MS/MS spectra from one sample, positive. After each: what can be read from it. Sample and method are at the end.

{"spectrum": "S1", "precursor_mz": 570.4577, "precursor_charge": "1+", "m_z": [87.0442,89.0598,133.0860,177.1122,221.1385,283.1752,327.2013,371.2278], "relInt": [42,1000,723,238,31,41,36,337], "assignment": ["C4H7O2+","C4H9O2+","C6H13O3+","C8H17O4+","","C12H27O7+","","C16H35O9+"]}
Ion C29H64NO9+, likely [M+NH4]+ of C29H60O9; structure open. Observed at 334 s.
Chance of each structure for C29H60O9 [M+NH4]+: 26% CCCCCCCCCCCC(C)OCCOCCOCCOCCOCCOCCOCCOCCO | 14% CCCCCCCCCCCCCOCCOCCOCCOCCOCCOCCOCCOCCO | 4% CCCCCCCCCCC(CC)OCCOCCOCCOCCOCCOCCOCCOCCO (in silico) | 3% CCCCCCC(CCCCCC)OCCOCCOCCOCCOCCOCCOCCOCCO (in silico) | 53% not listed

{"spectrum": "S2", "precursor_mz": 518.3113, "precursor_charge": "1+", "m_z": [81.0701,85.0649,93.0700,99.0442,107.0856,109.0649,111.0805,125.0962,127.0753,129.0911,133.1012,135.0805,147.0805,153.0911,165.0911,171.1017,189.1122,335.1855,353.1962], "relInt": [45,140,39,31,38,51,160,41,32,30,52,32,1000,202,58,314,144,130,79], "assignment": ["C6H9+","C5H9O+","","","","C7H9O+","C7H11O+","C8H13O+","","","C10H13+","","C10H11O+","C9H13O2+","C10H13O2+","C9H15O3+","C9H17O4+","C19H27O5+","C19H29O6+"]}
Ion C29H44NO7+, likely [M+NH4]+ of C29H40O7; structure open. Observed at 325 s.

{"spectrum": "S3", "precursor_mz": 312.2895, "precursor_charge": "1+", "m_z": [81.0701,83.0857,85.1013,95.0856,97.1012,109.1012,111.1169,123.1168,126.0914,137.1324,197.1906,239.2372,245.2269,253.2527,263.2370,266.2845,267.2683,271.3190,281.2477,284.2949,294.2793,312.2897], "relInt": [206,169,95,318,176,211,77,106,41,49,46,44,78,1000,70,54,135,106,350,558,228,493], "assignment": ["C6H9+","C6H11+","C6H13+","C7H11+","C7H13+","C8H13+","C8H15+","C9H15+","C7H12NO+","C10H17+","C13H25O+","C16H31O+","C18H29+","C17H33O+","C18H31O+","C18H36N+","C18H35O+","","C18H33O2+","C18H38NO+","C19H36NO+","C19H38NO2+ (precursor)"]}
Ion C19H38NO2+, likely [M+H]+ of C19H37NO2; structure open. Observed at 334 s.

{"spectrum": "S4", "precursor_mz": 398.3634, "precursor_charge": "1+", "m_z": [81.0701,83.0857,91.0543,95.0856,97.1012,98.0965,100.1121,109.1013,117.0699,119.0856,123.1168,131.0490,133.1012,173.1324,219.1168,229.1013,231.1170,245.0962,247.1119,362.3419,363.1754,380.3524], "relInt": [70,170,55,84,58,32,1000,70,543,162,41,48,32,34,54,105,51,41,309,303,48,522], "assignment": ["C6H9+","C6H11+","C7H7+","C7H11+","C7H13+","","C6H14N+","C8H13+","C9H9+","C9H11+","C9H15+","","","","","","","","","C24H44NO+","","C24H46NO2+"]}
Ion C24H48NO3+, likely [M+H]+ of C24H47NO3; structure open. Observed at 322 s.

{"spectrum": "S5", "precursor_mz": 360.3266, "precursor_charge": "1+", "m_z": [81.0701,83.0857,93.0699,95.0856,98.0965,100.1121,107.0856,109.1013,112.1121,121.1013,123.1169,135.1168,177.1637,182.1539,196.1697,210.1855,224.2009,238.2168,243.2112,261.2217,278.2482,360.3263], "relInt": [259,241,78,271,180,1000,72,172,84,94,72,68,52,52,51,52,47,46,77,103,52,437], "assignment": ["C6H9+","C6H11+","C7H9+","C7H11+","C6H12N+","C6H14N+","C8H11+","C8H13+","C7H14N+","C9H13+","C9H15+","C10H15+","C13H21+","C11H20NO+","C12H22NO+","C13H24NO+","C14H26NO+","C15H28NO+","C18H27+","C18H29O+","C18H32NO+","C24H42NO+ (precursor)"]}
Ion C24H42NO+, likely [M+H]+ of C24H41NO; structure open. Observed at 327 s.

{"spectrum": "S6", "precursor_mz": 396.2901, "precursor_charge": "1+", "m_z": [83.0857,100.1121,117.0699,171.0805,187.1118,213.1274,227.1432,269.1901,378.3369,396.2902], "relInt": [32,236,94,43,1000,73,82,118,176,238], "assignment": ["","C6H14N+","C9H9+","C12H11O+","C13H15O+","C15H17O+","C16H19O+","C19H25O+","","C26H38NO2+ (precursor)"]}
Ion C26H38NO2+, likely [M+H]+ of C26H37NO2; structure open. Class: Prenol lipids. Observed at 327 s.
Chance of each structure for C26H37NO2 [M+H]+: 9% CC(C)c1ccc2c(c1)C(=O)CC1C(C)(C(=O)NC3CCCCC3)CCCC21C (in silico) | 3% CC(C)c1ccc2c(c1)C(=O)CC1C(C)(C(=O)N3CCCCCC3)CCCC21C (in silico) | 88% not listed

{"spectrum": "S7", "precursor_mz": 369.1255, "precursor_charge": "1+", "m_z": [91.0543,95.0855,105.0700,107.0492,109.0649,109.1014,117.0699,119.0856,153.0699,165.0701,166.0779,179.0856,181.1012,189.0312,199.1114,243.0573,256.1248,261.0678,279.0781,324.2904,351.3450,369.1255], "relInt": [59,11,27,18,21,10,19,11,12,61,141,18,36,14,10,22,35,134,45,63,18,1000], "assignment": ["C7H7+","C7H11+","C8H9+","C7H7O+","C7H9O+","C8H13+","C9H9+","C9H11+","C12H9+","C13H9+","C13H10+•","C14H11+","C14H13+","C7H10O4P+","C14H15O+","","C20H16+•","C14H14O3P+","C14H16O4P+","","","C21H22O4P+ (precursor)"]}
Ion C21H22O4P+, likely [M+H]+ of C21H21O4P; structure open. Observed at 329 s.

{"spectrum": "S8", "precursor_mz": 370.2955, "precursor_charge": "1+", "m_z": [85.1013,89.0598,93.0699,95.0491,121.0648,133.0859,139.0753,147.0805,165.0911,209.1172,227.1279], "relInt": [239,310,91,36,780,198,72,42,568,44,1000], "assignment": ["C6H13+","","C7H9+","","C8H9O+","","C8H11O2+","C10H11O+","C10H13O2+","","C12H19O4+"]}
Ion C21H40NO4+, likely [M+NH4]+ of C21H36O4; structure open. Observed at 325 s.
Chance of each structure for C21H36O4 [M+NH4]+: 29% CCCCCCC(C)(C)c1ccc(OCCOCCOCCO)cc1 | 71% not listed

{"spectrum": "S9", "precursor_mz": 512.4161, "precursor_charge": "1+", "m_z": [89.0598,117.0699,133.0860,177.1122,221.1390,239.1487,283.1752,327.2016], "relInt": [1000,41,762,202,33,40,40,457], "assignment": ["C4H9O2+","C9H9+","C6H13O3+","C8H17O4+","","","","C14H31O8+"]}
Ion C26H58NO8+, likely [M+NH4]+ of C26H54O8; structure open. Observed at 327 s.
Chance of each structure for C26H54O8 [M+NH4]+: 30% Dodecylheptaglycol, CCCCCCCCCCCCOCCOCCOCCOCCOCCOCCOCCO | 5% CCCCCCCCCCC(C)OCCOCCOCCOCCOCCOCCOCCO (in silico) | 65% not listed

{"spectrum": "S10", "precursor_mz": 272.2587, "precursor_charge": "1+", "m_z": [85.1013,90.0551,95.0855,111.0441,122.0601,167.1070,226.2536,244.2637,254.2481,255.2321,272.2586], "relInt": [79,109,50,36,178,28,40,855,432,34,1000], "assignment": ["C6H13+","C3H8NO2+","C7H11+","","","","C15H32N+","C15H34NO+","C16H32NO+","","C16H34NO2+ (precursor)"]}
Ion C16H34NO2+, likely [M+H]+ of C16H33NO2; structure open. Observed at 321 s.

{"spectrum": "S11", "precursor_mz": 499.2681, "precursor_charge": "1+", "m_z": [81.0337,91.0543,101.0710,111.0803,117.0698,123.0417,123.0804,133.1011,147.0805,153.0909], "relInt": [133,73,123,49,48,41,78,52,1000,83], "assignment": ["C5H5O+","C7H7+","","C7H11O+","C9H9+","","","C10H13+","C10H11O+","C9H13O2+"]}
Ion formula C29H39O7+; adduct and structure open. Observed at 316 s.

{"spectrum": "S12", "precursor_mz": 240.2324, "precursor_charge": "1+", "m_z": [83.0857,88.0758,105.0335,119.0856,120.0889,158.1541,180.0114,240.2323], "relInt": [44,62,101,41,44,950,62,1000], "assignment": ["C6H11+","C4H10NO+","","C9H11+","","C9H20NO+","","C15H30NO+ (precursor)"]}
Ion C15H30NO+, likely [M+H]+ of C15H29NO; structure open. Observed at 316 s.
Chance of each structure for C15H29NO [M+H]+: 15% N-cyclohexylnonanamide, CCCCCCCCC(=O)NC1CCCCC1 (in silico) | 85% not listed

{"spectrum": "S13", "precursor_mz": 275.2004, "precursor_charge": "1+", "m_z": [81.0701,83.0857,91.0542,95.0856,105.0335,105.0699,111.0553,117.0699,131.0856,133.0648,135.1168,137.1325,143.0856,150.1277,157.1013,171.1168,183.1169,193.1336,201.1277,239.1796,257.1901,275.2022], "relInt": [177,87,124,239,1000,123,76,115,89,92,135,243,87,172,61,59,67,460,57,130,129,293], "assignment": ["C6H9+","C6H11+","C7H7+","C7H11+","C7H5O+","C8H9+","","C9H9+","C10H11+","C9H9O+","C10H15+","C10H17+","C11H11+","","C12H13+","C13H15+","","","C14H17O+","C18H23+","C18H25O+","C18H27O2+ (precursor)"]}
Ion formula C18H27O2+; adduct and structure open. Observed at 315 s.

{"spectrum": "S14", "precursor_mz": 322.2741, "precursor_charge": "1+", "m_z": [81.0701,89.0598,93.0699,95.0856,97.0650,99.0805,107.0855,114.0916,119.0857,121.1014,128.1072,133.1012,151.0965,161.1328,198.1492,210.1854,224.2011,226.1804,259.2059,277.2166,304.2641,322.2740], "relInt": [66,71,53,83,42,99,49,49,40,53,39,43,91,42,49,117,459,45,59,53,87,1000], "assignment": ["C6H9+","","C7H9+","C7H11+","C6H9O+","C6H11O+","C8H11+","C6H12NO+","C9H11+","C9H13+","C7H14NO+","C10H13+","","C12H17+","C11H20NO2+","C13H24NO+","C14H26NO+","C13H24NO2+","C18H27O+","C18H29O2+","C20H34NO+","C20H36NO2+ (precursor)"]}
Ion formula C20H36NO2+; adduct and structure open. Observed at 319 s.

{"spectrum": "S15", "precursor_mz": 301.1590, "precursor_charge": "1+", "m_z": [103.0543,105.0700,117.0699,145.0649,223.1120,283.2826,301.1607], "relInt": [84,38,83,339,1000,114,55], "assignment": ["C8H7+","","C9H9+","C10H9O+","C16H15O+","","C22H21O+ (precursor)"]}
Best ion formula, uncertain: C22H21O+. Observed at 320 s.

{"spectrum": "S16", "precursor_mz": 396.3470, "precursor_charge": "1+", "m_z": [81.0701,83.0857,93.0698,95.0856,97.0648,98.0965,100.1121,107.0855,109.1013,117.0699,121.1014,155.1437,171.0804,187.1118,213.1275,227.1434,245.0960,261.2211,269.1899,279.2319,296.2592,378.3369], "relInt": [80,114,33,74,38,62,797,33,41,196,46,30,42,1000,65,80,52,40,95,58,59,650], "assignment": ["C6H9+","C6H11+","","C7H11+","","C6H12N+","C6H14N+","","C8H13+","C9H9+","C9H13+","","","C13H15O+","","","","","","C18H31O2+","C18H34NO2+","C24H44NO2+"]}
Ion C24H46NO3+, likely [M+H]+ of C24H45NO3; structure open. Observed at 329 s.

{"spectrum": "S17", "precursor_mz": 380.3517, "precursor_charge": "1+", "m_z": [81.0701,83.0857,89.0598,95.0856,97.0650,97.1012,100.1122,101.1155,109.1013,117.0699,133.0860,195.1228,229.1010,230.1049,231.1171,251.0474,263.2369,280.2633,344.1516,352.3582,362.1627,362.3421], "relInt": [68,153,155,92,38,49,375,44,66,82,70,113,37,59,62,63,38,43,55,50,43,1000], "assignment": ["C6H9+","C6H11+","","C7H11+","","C7H13+","C6H14N+","","C8H13+","C9H9+","","","","","","","","C18H34NO+","","C23H46NO+","","C24H44NO+"]}
Ion C24H46NO2+, likely [M+H]+ of C24H45NO2; structure open. Observed at 334 s.

{"spectrum": "S18", "precursor_mz": 422.3471, "precursor_charge": "1+", "m_z": [75.0444,81.0701,83.0857,85.1014,89.0598,95.0856,97.0649,97.1013,99.0439,100.1122,101.0598,109.1013,123.0807,123.1168,131.0704,133.0860,137.1324,195.1228,239.2371,313.2740,377.2622,387.3108], "relInt": [310,173,177,178,208,291,101,89,78,108,61,207,53,103,227,127,57,194,258,1000,133,688], "assignment": ["C3H7O2+","C6H9+","C6H11+","C6H13+","","C7H11+","C6H9O+","C7H13+","C5H7O2+","","C5H9O2+","C8H13+","","C9H15+","C6H11O3+","","C10H17+","C8H19O5+","","C19H37O3+","","C22H43O5+"]}
Ion C22H48NO6+, likely [M+NH4]+ of C22H44O6; structure open. Observed at 335 s.
Chance of each structure for C22H44O6 [M+NH4]+: 44% [3-(2,3-dihydroxypropoxy)-2-hydroxypropyl] hexadecanoate, CCCCCCCCCCCCCCCC(=O)OCC(O)COCC(O)CO | 5% CC(C)CCCCCCCCCCCCC(=O)OCC(O)COCC(O)CO | 4% [2-(2,3-dihydroxypropoxy)-3-hydroxypropyl] hexadecanoate, CCCCCCCCCCCCCCCC(=O)OCC(CO)OCC(O)CO | 3% CCCCCCCCCCCCCCCC(=O)OC(CO)COCC(O)CO (in silico) | 44% not listed

{"spectrum": "S19", "precursor_mz": 333.1059, "precursor_charge": "1+", "m_z": [107.0492,227.0639,250.1227,251.1262,333.1061], "relInt": [227,1000,48,140,84], "assignment": ["C7H7O+","C13H11N2S+","","","C20H17N2OS+ (precursor)"]}
Ion C20H17N2OS+, likely [M+H]+ of C20H16N2OS; structure open. Class: Benzothiazoles. Observed at 323 s.
Chance of each structure for C20H16N2OS [M+H]+: 9% 2-[[4-(1,3-benzothiazol-2-yl)anilino]methyl]phenol, Oc1ccccc1CNc1ccc(-c2nc3ccccc3s2)cc1 | 6% Oc1ccccc1CNc1ccccc1-c1nc2ccccc2s1 (in silico) | 85% not listed

{"spectrum": "S20", "precursor_mz": 269.1903, "precursor_charge": "1+", "m_z": [81.0702,95.0855,109.1014,171.0805,194.0093,195.0125,213.1275,226.1354,227.1432,228.2322,269.1902], "relInt": [29,42,35,463,65,145,924,68,632,80,1000], "assignment": ["","C7H11+","","C12H11O+","","","C15H17O+","","C16H19O+","","C19H25O+ (precursor)"]}
Ion formula C19H25O+; adduct and structure open. Possibly formed in the source. Observed at 328 s.

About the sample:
Sample origin: Marinobacter
Instrument: Q Exactive
Preparation in this study: C18 reversed-phase UHPLC on a Thermo Q Exactive, positive polarity data-dependent MS/MS.
Treatment: iron 3 mM
Dataset: Bacterial inhibitory zone exp 20190118
